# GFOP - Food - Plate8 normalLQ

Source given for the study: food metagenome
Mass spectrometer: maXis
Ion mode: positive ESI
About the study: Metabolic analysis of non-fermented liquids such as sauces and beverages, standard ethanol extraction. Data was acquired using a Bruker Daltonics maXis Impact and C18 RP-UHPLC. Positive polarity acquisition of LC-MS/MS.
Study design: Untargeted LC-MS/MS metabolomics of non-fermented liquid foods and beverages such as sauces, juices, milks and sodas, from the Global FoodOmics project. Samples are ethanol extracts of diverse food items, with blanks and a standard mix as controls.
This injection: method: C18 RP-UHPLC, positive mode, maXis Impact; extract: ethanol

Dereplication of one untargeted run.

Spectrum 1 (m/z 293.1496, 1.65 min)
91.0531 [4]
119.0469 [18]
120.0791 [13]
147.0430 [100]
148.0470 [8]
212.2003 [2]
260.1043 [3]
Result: C15H21N2O4+; most likely C15H20N2O4 as [M+H]+. No structure assigned. Class: Cinnamic acids and derivatives. Estimated probability 0.99.
Chance of each structure for C15H20N2O4 [M+H]+: NC(CCCCNC(=O)C=Cc1ccc(O)cc1)C(=O)O (in silico), p=0.14 | other, p=0.86
Peaks: 147.0430: C9H7O2+

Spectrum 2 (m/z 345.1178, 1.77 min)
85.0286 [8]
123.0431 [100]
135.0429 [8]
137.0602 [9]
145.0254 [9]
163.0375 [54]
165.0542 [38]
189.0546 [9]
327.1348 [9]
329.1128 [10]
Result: C15H21O9+; most likely C15H20O9 as [M+H]+. No structure assigned. Estimated probability 0.97.
Peaks: 85.0286: C4H5O2+ | 123.0431: C7H7O2+ | 135.0429: C8H7O2+ | 163.0375: C9H7O3+ | 165.0542: C9H9O3+ | 189.0546: C11H9O3+

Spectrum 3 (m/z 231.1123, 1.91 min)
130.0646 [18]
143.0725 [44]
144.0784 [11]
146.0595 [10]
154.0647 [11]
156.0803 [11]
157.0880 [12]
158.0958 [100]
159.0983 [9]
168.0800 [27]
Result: Tetrahydroharman-3-carboxylic acid, C13H14N2O2, [M+H]+, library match (level 2). SMILES CC1NC(C(=O)O)Cc2c1[nH]c1ccccc21.
Peaks: 130.0646: C9H8N+ indolylmethyl (quinolinium) | 143.0725: C10H9N+• | 146.0595: C9H8NO+ (C4H7NO lost) | 154.0647: C11H8N+ (C2H7NO2 lost) | 156.0803: C11H10N+ (C2H5NO2 lost) | 157.0880: C11H11N+• | 158.0958: C11H12N+ (C2H3NO2 lost) | 168.0800: C12H10N+ (CH5NO2 lost)

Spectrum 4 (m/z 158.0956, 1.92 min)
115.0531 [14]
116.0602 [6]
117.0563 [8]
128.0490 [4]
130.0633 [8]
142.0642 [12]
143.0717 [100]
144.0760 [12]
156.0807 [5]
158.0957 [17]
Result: Composition C11H12N+; not identified further. May be an in-source fragment. Estimated probability 1.00.
Peaks: 115.0531: C9H7+ (C2H5N lost) | 142.0642: C10H8N+ (CH4 lost) | 143.0717: C10H9N+• | 158.0957: precursor

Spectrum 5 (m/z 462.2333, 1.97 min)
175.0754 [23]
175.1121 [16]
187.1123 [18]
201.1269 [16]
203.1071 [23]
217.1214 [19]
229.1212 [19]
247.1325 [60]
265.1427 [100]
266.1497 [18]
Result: C21H36NO10+; most likely C21H32O10 as [M+NH4]+. No structure assigned. Class: Prenol lipids. Estimated probability 0.97.
Chance of each structure for C21H32O10 [M+NH4]+: dihydrophaseic acid 4-O-glucoside, CC(C=CC1(O)C2(C)COC1(C)CC(OC1OC(CO)C(O)C(O)C1O)C2)=CC(=O)O, p=0.27 | CC1C2(OC3OC(CO)C(O)C(O)C3O)CC34CC(=O)OC3(CC(O)C4C)C1(C)CO2, p=0.05 | other, p=0.68
Peaks: 175.0754: C11H11O2+ | 201.1269: C14H17O+ | 217.1214: C14H17O2+ | 229.1212: C15H17O2+ | 247.1325: C15H19O3+ | 265.1427: C15H21O4+ | 266.1497: C15H22O4+•

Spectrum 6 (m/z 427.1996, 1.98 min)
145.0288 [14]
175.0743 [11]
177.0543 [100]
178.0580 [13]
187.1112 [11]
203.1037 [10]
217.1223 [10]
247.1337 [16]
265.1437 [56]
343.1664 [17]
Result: Unassigned.

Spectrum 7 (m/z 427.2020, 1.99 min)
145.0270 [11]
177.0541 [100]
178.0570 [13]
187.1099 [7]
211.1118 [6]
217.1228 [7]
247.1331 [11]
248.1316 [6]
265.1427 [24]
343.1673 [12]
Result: Not annotated.

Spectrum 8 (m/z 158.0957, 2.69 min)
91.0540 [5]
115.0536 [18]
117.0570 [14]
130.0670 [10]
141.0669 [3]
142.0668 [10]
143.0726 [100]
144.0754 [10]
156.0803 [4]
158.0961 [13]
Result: Composition C11H12N+; not identified further. May be an in-source fragment. Estimated probability 1.00.
Peaks: 91.0540: C7H7+ (C4H5N lost) | 115.0536: C9H7+ (C2H5N lost) | 117.0570: C8H7N+• | 143.0726: C10H9N+• | 158.0961: precursor

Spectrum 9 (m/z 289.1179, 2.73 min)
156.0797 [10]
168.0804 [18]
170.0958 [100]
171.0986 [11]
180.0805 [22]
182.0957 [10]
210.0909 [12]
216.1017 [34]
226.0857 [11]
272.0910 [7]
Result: C15H17N2O4+; most likely C15H16N2O4 as [M+H]+. No structure assigned. Estimated probability 0.99.
Chance of each structure for C15H16N2O4 [M+H]+: O=C(O)CCC1NC(C(=O)O)Cc2c1[nH]c1ccccc21, p=0.49 | O=C(O)CCC1(C(=O)O)NCCc2c1[nH]c1ccccc21, p=0.09 | other, p=0.42
Peaks: 156.0797: C11H10N+ | 168.0804: C12H10N+ | 170.0958: C12H12N+ | 180.0805: C13H10N+ | 182.0957: C13H12N+ | 210.0909: C14H12NO+ (CH5NO3 lost) | 216.1017: C13H14NO2+ (C2H3NO2 lost) | 226.0857: C14H12NO2+ (CH5NO2 lost) | 272.0910: C15H14NO4+ (NH3 lost)

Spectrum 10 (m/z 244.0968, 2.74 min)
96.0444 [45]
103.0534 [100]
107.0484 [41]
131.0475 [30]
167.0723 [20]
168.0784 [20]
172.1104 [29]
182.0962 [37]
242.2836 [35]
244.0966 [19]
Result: C14H14NO3+; most likely C14H13NO3 as [M+H]+. No structure assigned. Estimated probability 0.75.
Chance of each structure: 3-phenyl-2-pyridin-2-yloxypropanoic acid, O=C(O)C(Cc1ccccc1)Oc1ccccn1 as [M+H]+, p=0.15 | 2-(2-formylpyrrol-1-yl)-3-phenylpropanoic acid, O=Cc1cccn1C(Cc1ccccc1)C(=O)O as [M+H]+, p=0.06 | 2-(3-hydroxypyridin-1-ium-1-yl)-3-phenylpropanoate, O=C(O)C(Cc1ccccc1)[n+]1cccc(O)c1 as [M]+, p=0.04 | 3-(4-oxo-1-pyridinyl)-2-phenylpropanoic acid, O=C(O)C(Cn1ccc(=O)cc1)c1ccccc1 as [M+H]+, p=0.04 | other, p=0.71
Peaks: 96.0444: C5H6NO+ | 103.0534: C8H7+ | 107.0484: C7H7O+ | 167.0723: C12H9N+• | 172.1104: C12H14N+ (C2O3 lost) | 182.0962: C13H12N+ (CH2O3 lost) | 244.0966: precursor

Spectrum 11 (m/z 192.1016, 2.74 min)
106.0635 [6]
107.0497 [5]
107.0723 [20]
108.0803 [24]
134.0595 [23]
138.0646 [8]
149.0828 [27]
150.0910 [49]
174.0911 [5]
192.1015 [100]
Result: Composition C11H14NO2+; not identified further. Class: Pyridines and derivatives. Estimated probability 1.00.
Peaks: 107.0497: C7H7O+ (C4H7NO lost) | 107.0723: C7H9N+• | 108.0803: C7H10N+ (C4H4O2 lost) | 134.0595: C8H8NO+ (C3H6O lost) | 149.0828: C9H11NO+• | 150.0910: C9H12NO+ (C2H2O lost) | 174.0911: C11H12NO+ (H2O lost) | 192.1015: precursor

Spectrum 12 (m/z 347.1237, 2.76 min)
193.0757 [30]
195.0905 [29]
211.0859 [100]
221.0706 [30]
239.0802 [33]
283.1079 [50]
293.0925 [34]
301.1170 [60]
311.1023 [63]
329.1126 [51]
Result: C17H19N2O6+; most likely C17H18N2O6 as [M+H]+. No structure assigned. Estimated probability 0.99.
Chance of each structure for C17H18N2O6 [M+H]+: O=C(O)c1cc2c([nH]c3ccccc32)c(C(O)CC(O)C(O)CO)n1 (in silico), p=0.14 | other, p=0.86
Peaks: 193.0757: C13H9N2+ | 195.0905: C13H11N2+ | 211.0859: C13H11N2O+ | 221.0706: C14H9N2O+ | 239.0802: C14H11N2O2+ | 283.1079: C16H15N2O3+ (CH2O2 + H2O lost) | 293.0925: C17H13N2O3+ (3 H2O lost) | 301.1170: C16H17N2O4+ (CH2O2 lost) | 311.1023: C17H15N2O4+ (2 H2O lost) | 329.1126: C17H17N2O5+ (H2O lost)

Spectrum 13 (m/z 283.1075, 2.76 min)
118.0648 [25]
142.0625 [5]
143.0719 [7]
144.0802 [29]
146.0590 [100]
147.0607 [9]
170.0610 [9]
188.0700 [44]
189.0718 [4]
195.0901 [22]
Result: Composition C16H15N2O3+; not identified further. Estimated probability 0.94.
Chance of each structure for C16H15N2O3 [M]+: O=C(O)C(Cc1c[nH]c2ccccc12)[n+]1cccc(O)c1 (in silico), p=0.23 | other, p=0.77
Peaks: 118.0648: C8H8N+ | 144.0802: C10H10N+ | 146.0590: C9H8NO+ | 188.0700: C11H10NO2+ (C5H5NO lost) | 195.0901: C13H11N2+ (C3H4O3 lost)

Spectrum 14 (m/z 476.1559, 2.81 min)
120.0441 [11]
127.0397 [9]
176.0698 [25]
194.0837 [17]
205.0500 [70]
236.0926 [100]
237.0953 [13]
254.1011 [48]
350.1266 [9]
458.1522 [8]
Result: Unknown.

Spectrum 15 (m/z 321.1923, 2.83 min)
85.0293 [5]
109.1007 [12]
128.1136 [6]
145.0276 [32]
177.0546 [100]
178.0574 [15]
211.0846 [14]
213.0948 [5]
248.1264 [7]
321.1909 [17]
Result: C16H25N4O3+; most likely C16H24N4O3 as [M+H]+. No structure assigned. Estimated probability 0.94.
Chance of each structure for C16H24N4O3 [M+H]+: CN=C(N)NCCCCNC(=O)C=Cc1ccc(O)c(OC)c1 (in silico), p=0.20 | other, p=0.80
Peaks: 109.1007: C8H13+ | 145.0276: C9H5O2+ | 177.0546: C10H9O3+ | 211.0846: C13H11N2O+ | 248.1264: C14H18NO3+ (C2H7N3 lost) | 321.1909: precursor

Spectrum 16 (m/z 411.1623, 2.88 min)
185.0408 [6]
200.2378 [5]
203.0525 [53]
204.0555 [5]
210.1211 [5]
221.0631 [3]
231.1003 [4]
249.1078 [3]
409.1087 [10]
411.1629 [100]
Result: C18H28NaO9+; most likely C18H28O9 as [M+Na]+. No structure assigned. This ion alone may not settle the call. Estimated probability 0.91.
Peaks: 185.0408: C6H10NaO5+ | 203.0525: C6H12NaO6+ | 221.0631: C6H14NaO7+ | 249.1078: C12H18NaO4+ | 411.1629: precursor

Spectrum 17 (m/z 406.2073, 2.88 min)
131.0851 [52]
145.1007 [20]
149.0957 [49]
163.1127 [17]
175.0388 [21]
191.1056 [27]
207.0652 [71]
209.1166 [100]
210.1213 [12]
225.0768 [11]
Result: C18H32NO9+; most likely C18H28O9 as [M+NH4]+. No structure assigned. Estimated probability 0.95.
Chance of each structure for C18H28O9 [M+NH4]+: CC=CC(CC1C(=O)CCC1CC(=O)O)OC1OC(CO)C(O)C(O)C1O, p=0.06 | O=C(O)CC1CCC(=O)C1CCC=CCOC1OC(CO)C(O)C(O)C1O, p=0.06 | beta-Glucopyranosyl-11-hydroxyjasmonic acid, CC(C=CCC1C(=O)CCC1CC(=O)O)OC1OC(CO)C(O)C(O)C1O, p=0.04 | O=C(O)CC1CCC(=O)C1CC=CCCOC1C(CO)OC(O)C(O)C1O, p=0.04 | other, p=0.80
Peaks: 131.0851: C10H11+ | 145.1007: C11H13+ | 149.0957: C10H13O+ | 175.0388: C10H7O3+ | 191.1056: C12H15O2+ | 207.0652: C11H11O4+ | 209.1166: C12H17O3+

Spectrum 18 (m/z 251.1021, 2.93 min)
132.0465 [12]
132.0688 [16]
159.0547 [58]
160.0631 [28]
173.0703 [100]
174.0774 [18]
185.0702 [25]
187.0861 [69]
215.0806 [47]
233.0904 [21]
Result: C12H15N2O4+; most likely C12H14N2O4 as [M+H]+. No structure assigned. Estimated probability 1.00.
Chance of each structure for C12H14N2O4 [M+H]+: 2-(furan-2-yl)-5-(2S,3S,4-trihydroxybutyl)pyrazine, OCC(O)C(O)Cc1cnc(-c2ccco2)cn1, p=0.18 | 2-(furan-2-yl)-6-(2S,3S,4-trihydroxybutyl)pyrazine, OCC(O)C(O)Cc1cncc(-c2ccco2)n1, p=0.12 | OCC(O)C(O)C(O)c1cnc2ccccc2n1, p=0.05 | other, p=0.65
Peaks: 159.0547: C9H7N2O+ (C3H8O3 lost) | 160.0631: C9H8N2O+• | 173.0703: C10H9N2O+ (C2H6O3 lost) | 174.0774: C10H10N2O+• | 185.0702: C11H9N2O+ (CH6O3 lost) | 187.0861: C11H11N2O+ (CH2O2 + H2O lost) | 215.0806: C12H11N2O2+ (2 H2O lost) | 233.0904: C12H13N2O3+ (H2O lost)

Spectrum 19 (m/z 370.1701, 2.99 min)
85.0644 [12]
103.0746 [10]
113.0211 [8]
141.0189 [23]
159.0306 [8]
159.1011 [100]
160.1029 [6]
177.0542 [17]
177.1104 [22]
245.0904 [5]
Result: C14H28NO10+; most likely C14H24O10 as [M+NH4]+. No structure assigned. Estimated probability 0.95.
Peaks: 85.0644: C5H9O+ | 103.0746: C5H11O2+ | 159.1011: C8H15O3+ | 177.0542: C10H9O3+ | 177.1104: C8H17O4+

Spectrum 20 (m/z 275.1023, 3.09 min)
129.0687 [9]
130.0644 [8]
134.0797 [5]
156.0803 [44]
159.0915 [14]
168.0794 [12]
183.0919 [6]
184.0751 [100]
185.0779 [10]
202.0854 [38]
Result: Level 4: C14H14N2O4 | [M+H]+.
Peaks: 129.0687: C10H9+ | 130.0644: C9H8N+ | 156.0803: C11H10N+ | 159.0915: C10H11N2+ | 168.0794: C12H10N+ | 183.0919: C12H11N2+ (C2H4O4 lost) | 184.0751: C12H10NO+ (C2H5NO3 lost) | 202.0854: C12H12NO2+ (C2H3NO2 lost)

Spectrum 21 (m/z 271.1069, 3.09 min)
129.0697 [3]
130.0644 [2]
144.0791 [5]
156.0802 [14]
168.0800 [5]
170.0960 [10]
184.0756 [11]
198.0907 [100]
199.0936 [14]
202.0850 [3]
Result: Composition C15H15N2O3+; not identified further. Estimated probability 0.91.
Chance of each structure: Cuscutamine, O=C(O)C1Cc2c([nH]c3ccccc23)C2CCC(=O)N12 as [M+H]+, p=0.11 | O=C(O)CCC1NC(C(=O)O)Cc2c1[nH]c1ccccc21 as [M+H-H2O]+, p=0.03 | other, p=0.86
Peaks: 156.0802: C11H10N+ | 168.0800: C12H10N+ | 170.0960: C12H12N+ | 184.0756: C12H10NO+ (C3H5NO2 lost) | 198.0907: C13H12NO+ (C2H3NO2 lost)

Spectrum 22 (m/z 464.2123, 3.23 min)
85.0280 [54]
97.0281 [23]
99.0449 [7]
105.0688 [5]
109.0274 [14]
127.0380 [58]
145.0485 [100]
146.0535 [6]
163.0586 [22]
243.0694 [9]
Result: C20H34NO11+; most likely C20H30O11 as [M+NH4]+. No structure assigned. Estimated probability 0.97.
Chance of each structure for C20H30O11 [M+NH4]+: OCC1OC(OCC2OC(OCCc3ccccc3)C(O)C(O)C2O)C(O)C(O)C1O, p=0.13 | Phenethyl sophoroside, OCC1OC(OC2C(OCCc3ccccc3)OC(CO)C(O)C2O)C(O)C(O)C1O, p=0.07 | other, p=0.80
Peaks: 85.0280: C4H5O2+ | 97.0281: C5H5O2+ | 105.0688: C8H9+ | 109.0274: C6H5O2+ | 127.0380: C6H7O3+ | 145.0485: C6H9O4+ | 163.0586: C6H11O5+ | 243.0694: C7H15O9+

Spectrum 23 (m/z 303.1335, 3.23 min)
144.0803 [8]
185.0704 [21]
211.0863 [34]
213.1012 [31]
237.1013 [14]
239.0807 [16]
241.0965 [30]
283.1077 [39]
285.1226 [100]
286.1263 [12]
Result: C16H19N2O4+; most likely C16H18N2O4 as [M+H]+. No structure assigned. Estimated probability 0.89.
Peaks: 144.0803: C10H10N+ | 185.0704: C11H9N2O+ | 211.0863: C13H11N2O+ (C3H8O3 lost) | 213.1012: C13H13N2O+ (C3H6O3 lost) | 237.1013: C15H13N2O+ (CH6O3 lost) | 239.0807: C14H11N2O2+ (C2H8O2 lost) | 241.0965: C14H13N2O2+ (C2H6O2 lost) | 285.1226: C16H17N2O3+ (H2O lost)

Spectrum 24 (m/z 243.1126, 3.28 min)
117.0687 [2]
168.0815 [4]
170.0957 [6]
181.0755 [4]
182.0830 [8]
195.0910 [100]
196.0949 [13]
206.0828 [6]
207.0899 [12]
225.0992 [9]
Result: Composition C14H15N2O2+; not identified further. Class: Harmala alkaloids. Estimated probability 1.00.
Peaks: 170.0957: C12H12N+ (C2H3NO2 lost) | 181.0755: C12H9N2+ (C2H6O2 lost) | 195.0910: C13H11N2+ (CH4O2 lost) | 207.0899: C14H11N2+ (2 H2O lost)

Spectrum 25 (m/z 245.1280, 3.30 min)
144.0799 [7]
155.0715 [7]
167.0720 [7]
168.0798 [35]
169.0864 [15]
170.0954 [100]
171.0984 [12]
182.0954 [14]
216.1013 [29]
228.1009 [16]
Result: Composition C14H17N2O2+; not identified further. Estimated probability 1.00.
Peaks: 144.0799: C10H10N+ | 168.0798: C12H10N+ (C2H7NO2 lost) | 170.0954: C12H12N+ (C2H5NO2 lost) | 182.0954: C13H12N+ (CH5NO2 lost) | 216.1013: C13H14NO2+ (CH3N lost) | 228.1009: C14H14NO2+ (NH3 lost)

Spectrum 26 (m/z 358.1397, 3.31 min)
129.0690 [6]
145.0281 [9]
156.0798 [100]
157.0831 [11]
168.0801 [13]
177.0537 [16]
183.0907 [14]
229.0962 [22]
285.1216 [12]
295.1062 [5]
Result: Tentative composition C18H20N3O5+. Estimated probability 0.59.
Peaks: 129.0690: C10H9+ | 145.0281: C9H5O2+ | 156.0798: C11H10N+ | 168.0801: C12H10N+ | 177.0537: C10H9O3+ | 183.0907: C12H11N2+ | 229.0962: C13H13N2O2+ | 285.1216: C16H17N2O3+ (C2H3NO2 lost) | 295.1062: C17H15N2O3+ (CH5NO2 lost)

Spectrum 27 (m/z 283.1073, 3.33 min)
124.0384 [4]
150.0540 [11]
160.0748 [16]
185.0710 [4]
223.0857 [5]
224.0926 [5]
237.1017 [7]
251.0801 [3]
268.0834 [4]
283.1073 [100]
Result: Composition C16H15N2O3+; not identified further. Estimated probability 0.99.
Peaks: 124.0384: C6H6NO2+ | 150.0540: C8H8NO2+ | 160.0748: C10H10NO+ | 185.0710: C11H9N2O+ (C5H6O2 lost) | 223.0857: C14H11N2O+ (C2H4O2 lost) | 224.0926: C14H12N2O+• | 237.1017: C15H13N2O+ (CH2O2 lost) | 251.0801: C15H11N2O2+ (CH4O lost) | 268.0834: C15H12N2O3+• | 283.1073: precursor

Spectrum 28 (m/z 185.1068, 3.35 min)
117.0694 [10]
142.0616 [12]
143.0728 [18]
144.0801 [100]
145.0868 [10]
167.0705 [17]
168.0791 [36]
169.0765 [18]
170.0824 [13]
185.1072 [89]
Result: Composition C12H13N2+; not identified further. Estimated probability 1.00.
Peaks: 117.0694: C9H9+ (C3H4N2 lost) | 143.0728: C10H9N+• | 144.0801: C10H10N+ (C2H3N lost) | 168.0791: C12H10N+ (NH3 lost) | 170.0824: C11H10N2+• | 185.1072: precursor

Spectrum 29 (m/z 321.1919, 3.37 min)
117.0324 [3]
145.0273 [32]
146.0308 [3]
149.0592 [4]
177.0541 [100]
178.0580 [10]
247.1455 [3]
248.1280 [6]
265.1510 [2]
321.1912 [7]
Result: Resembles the [M+H]+ spectrum of Feruloyl agmatine (COc1cc(C=CC(=O)NCCCCN=C(N)N)ccc1O, m/z 307.1765); the precursor differs by +CH2. So [M+H]+ of C16H24N4O3. Likely change: one more CH2 (methylated form or homolog). The formula is firmer than the structure.
Peaks: 117.0324: C8H5O+ | 145.0273: C9H5O2+ | 149.0592: C9H9O2+ | 177.0541: C10H9O3+ | 248.1280: C14H18NO3+ (C2H7N3 lost) | 321.1912: precursor

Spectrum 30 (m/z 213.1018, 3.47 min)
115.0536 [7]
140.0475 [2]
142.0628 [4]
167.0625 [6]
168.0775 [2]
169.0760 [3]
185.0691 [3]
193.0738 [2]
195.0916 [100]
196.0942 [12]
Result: C13H13N2O+; most likely C13H12N2O as [M+H]+. No structure assigned. Estimated probability 0.96.
Chance of each structure for C13H12N2O [M+H]+: Cordysinin C, CC(O)c1nccc2c1[nH]c1ccccc12, p=0.24 | 2-(9H-beta-Carbolin-1-yl)ethanol, OCCc1nccc2c1[nH]c1ccccc12, p=0.17 | 2-(1H-perimidin-2-yl)ethanol, OCCC1=Nc2cccc3cccc(c23)N1, p=0.06 | 1-(1H-perimidin-2-yl)ethanol, CC(O)C1=Nc2cccc3cccc(c23)N1, p=0.05 | other, p=0.48
Peaks: 115.0536: C9H7+ (C4H6N2O lost) | 195.0916: C13H11N2+ (H2O lost)

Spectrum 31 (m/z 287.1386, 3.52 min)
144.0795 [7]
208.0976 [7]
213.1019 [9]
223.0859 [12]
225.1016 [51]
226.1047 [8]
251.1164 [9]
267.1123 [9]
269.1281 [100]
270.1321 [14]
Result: C16H19N2O3+; most likely C16H18N2O3 as [M+H]+. No structure assigned. Estimated probability 0.98.
Peaks: 144.0795: C10H10N+ | 213.1019: C13H13N2O+ (C3H6O2 lost) | 223.0859: C14H11N2O+ (C2H8O2 lost) | 225.1016: C14H13N2O+ (C2H6O2 lost) | 251.1164: C16H15N2O+ (2 H2O lost) | 269.1281: C16H17N2O2+ (H2O lost)

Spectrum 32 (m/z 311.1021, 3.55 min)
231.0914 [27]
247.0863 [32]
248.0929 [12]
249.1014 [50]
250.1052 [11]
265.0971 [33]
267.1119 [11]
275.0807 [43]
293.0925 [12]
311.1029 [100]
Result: C17H15N2O4+; most likely C17H14N2O4 as [M+H]+. No structure assigned. Estimated probability 0.97.
Peaks: 231.0914: C16H11N2+ (CH4O4 lost) | 247.0863: C16H11N2O+ (CH2O2 + H2O lost) | 248.0929: C16H12N2O+• | 249.1014: C16H13N2O+ (CH2O3 lost) | 265.0971: C16H13N2O2+ (CH2O2 lost) | 267.1119: C16H15N2O2+ (CO2 lost) | 275.0807: C17H11N2O2+ (2 H2O lost) | 293.0925: C17H13N2O3+ (H2O lost) | 311.1029: precursor

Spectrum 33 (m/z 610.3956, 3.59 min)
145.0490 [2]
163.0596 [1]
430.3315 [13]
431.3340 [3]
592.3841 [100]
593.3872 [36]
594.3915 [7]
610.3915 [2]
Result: C33H56NO9+; most likely C33H55NO9 as [M+H]+. No structure assigned. Class: Steroids and steroid derivatives. Estimated probability 0.97.
Peaks: 430.3315: C27H44NO3+ | 592.3841: C33H54NO8+ (H2O lost) | 610.3915: precursor

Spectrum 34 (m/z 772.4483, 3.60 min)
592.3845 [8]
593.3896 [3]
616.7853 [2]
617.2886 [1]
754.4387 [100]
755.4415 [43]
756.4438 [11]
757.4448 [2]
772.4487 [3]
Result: Not annotated.

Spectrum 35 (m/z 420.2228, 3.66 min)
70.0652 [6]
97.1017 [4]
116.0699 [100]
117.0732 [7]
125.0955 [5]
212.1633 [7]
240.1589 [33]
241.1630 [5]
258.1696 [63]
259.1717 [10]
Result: C19H34NO9+; most likely C19H33NO9 as [M+H]+. No structure assigned. Estimated probability 0.91.
Peaks: 70.0652: C4H8N+ | 116.0699: C5H10NO2+ | 125.0955: C8H13O+ | 212.1633: C12H22NO2+ | 240.1589: C13H22NO3+ | 258.1696: C13H24NO4+

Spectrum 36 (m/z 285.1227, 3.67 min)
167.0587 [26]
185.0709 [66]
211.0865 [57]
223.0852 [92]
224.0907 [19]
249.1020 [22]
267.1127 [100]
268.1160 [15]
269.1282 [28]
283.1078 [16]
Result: C16H17N2O3+; most likely C16H16N2O3 as [M+H]+. No structure assigned. Class: Harmala alkaloids. Estimated probability 0.98.
Chance of each structure for C16H16N2O3 [M+H]+: Fusarindole D, O=C(CCC(O)CO)c1nccc2c1[nH]c1ccccc12, p=0.18 | CC(O)C(O)CC(=O)c1nccc2c1[nH]c1ccccc12 (in silico), p=0.13 | Fusarindole E, O=C(c1nccc2c1[nH]c1ccccc12)C(O)CCCO, p=0.06 | other, p=0.63
Peaks: 167.0587: C11H7N2+ | 185.0709: C11H9N2O+ | 211.0865: C13H11N2O+ (C3H6O2 lost) | 223.0852: C14H11N2O+ (C2H6O2 lost) | 249.1020: C16H13N2O+ (2 H2O lost) | 267.1127: C16H15N2O2+ (H2O lost)

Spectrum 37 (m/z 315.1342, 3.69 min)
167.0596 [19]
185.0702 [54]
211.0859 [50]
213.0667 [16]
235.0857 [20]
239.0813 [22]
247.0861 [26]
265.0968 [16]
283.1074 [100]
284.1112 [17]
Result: C17H19N2O4+; most likely C17H18N2O4 as [M+H]+. No structure assigned. Class: Harmala alkaloids. Estimated probability 0.94.
Chance of each structure for C17H18N2O4 [M+H]+: COC(CC(=O)c1nccc2c1[nH]c1ccccc12)C(O)CO (in silico), p=0.18 | other, p=0.82
Peaks: 167.0596: C11H7N2+ | 185.0702: C11H9N2O+ | 211.0859: C13H11N2O+ | 235.0857: C15H11N2O+ (C2H8O3 lost) | 239.0813: C14H11N2O2+ (C3H8O2 lost) | 247.0861: C16H11N2O+ (CH8O3 lost) | 265.0968: C16H13N2O2+ (CH6O2 lost) | 283.1074: C16H15N2O3+ (CH4O lost)

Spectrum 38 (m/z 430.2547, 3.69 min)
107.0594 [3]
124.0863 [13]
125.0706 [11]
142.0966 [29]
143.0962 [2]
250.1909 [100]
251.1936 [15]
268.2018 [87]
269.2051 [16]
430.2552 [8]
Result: C20H36N3O7+; most likely C20H35N3O7 as [M+H]+. No structure assigned. Class: Fatty Acyls. Estimated probability 0.99.
Chance of each structure for C20H35N3O7 [M+H]+: CCCCCCCC(=O)NC(COC1OC(CO)C(O)C(O)C1O)Cc1cnc[nH]1 (in silico), p=0.22 | other, p=0.78
Peaks: 124.0863: C6H10N3+ | 125.0706: C6H9N2O+ | 142.0966: C6H12N3O+ | 250.1909: C14H24N3O+ | 268.2018: C14H26N3O2+ | 430.2552: precursor
